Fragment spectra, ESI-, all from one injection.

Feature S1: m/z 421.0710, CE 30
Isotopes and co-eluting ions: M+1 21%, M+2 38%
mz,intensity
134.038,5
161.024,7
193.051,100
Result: The ion is C20H18ClO8-. Another ion of the same compound would help confirm this. Eluted at 4.5 min.
Peaks: m/z 161.024 C9H5O3-; m/z 193.051 C10H9O4-

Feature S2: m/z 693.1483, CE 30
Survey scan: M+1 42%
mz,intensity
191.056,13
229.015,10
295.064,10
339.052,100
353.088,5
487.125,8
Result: Likely formula C34H30O16 ([M-H]-, ion C34H29O16-). Eluted at 4.5 min.
Peaks: m/z 191.056 C7H11O6-; m/z 339.052 C18H11O7-; m/z 353.088 C16H17O9-; m/z 487.125 C24H23O11-

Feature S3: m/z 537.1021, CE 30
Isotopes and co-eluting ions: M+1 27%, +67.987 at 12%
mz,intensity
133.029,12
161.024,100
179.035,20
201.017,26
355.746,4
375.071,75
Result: The ion is C25H22NaO12-. Likely class: Organooxygen compounds. Another ion of the same compound would help confirm this. Eluted at 4.5 min.
Peaks: m/z 133.029 C8H5O2-; m/z 161.024 C9H5O3-; m/z 179.035 C9H7O4-; m/z 201.017 C9H6NaO4-

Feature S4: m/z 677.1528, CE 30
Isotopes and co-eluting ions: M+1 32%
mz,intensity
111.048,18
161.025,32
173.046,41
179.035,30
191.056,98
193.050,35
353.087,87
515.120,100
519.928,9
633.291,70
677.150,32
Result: Tentative: 3,4,5-tricaffeoylquinic acid (C34H30O15, [M-H]-), O=C(C=Cc1ccc(O)c(O)c1)OC1CC(O)(C(=O)O)CC(OC(=O)C=Cc2ccc(O)c(O)c2)C1OC(=O)C=Cc1ccc(O)c(O)c1, or a close isomer. Belongs to Organooxygen compounds. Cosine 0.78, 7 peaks. Eluted at 4.6 min.
Peaks: m/z 161.025 C9H5O3-; m/z 173.046 C7H9O5-; m/z 179.035 C9H7O4-; m/z 191.056 C7H11O6-; m/z 353.087 C16H17O9-; m/z 515.120 C25H23O12- loss of C9H6O3; m/z 677.150 C34H29O15- precursor

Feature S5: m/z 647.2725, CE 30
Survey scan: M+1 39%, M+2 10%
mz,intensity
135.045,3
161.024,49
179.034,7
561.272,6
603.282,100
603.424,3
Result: Likely formula C33H44O13 ([M-H]-, ion C33H43O13-). Eluted at 4.6 min.
Peaks: m/z 161.024 C9H5O3-; m/z 179.034 C9H7O4-; m/z 561.272 C30H41O10- loss of C3H2O3; m/z 603.282 C32H43O11- loss of CO2

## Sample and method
Organism: Ipomoea batatas
Instrument: Shimadzu LCMS-9030
Study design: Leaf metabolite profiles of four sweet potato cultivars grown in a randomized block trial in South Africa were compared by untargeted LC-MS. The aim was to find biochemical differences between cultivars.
Material: leaves
Extract: 80% methanol
Strain: Jane
Method: reversed-phase C18, negative mode, Shimadzu LCMS-9030 qTOF
Dataset: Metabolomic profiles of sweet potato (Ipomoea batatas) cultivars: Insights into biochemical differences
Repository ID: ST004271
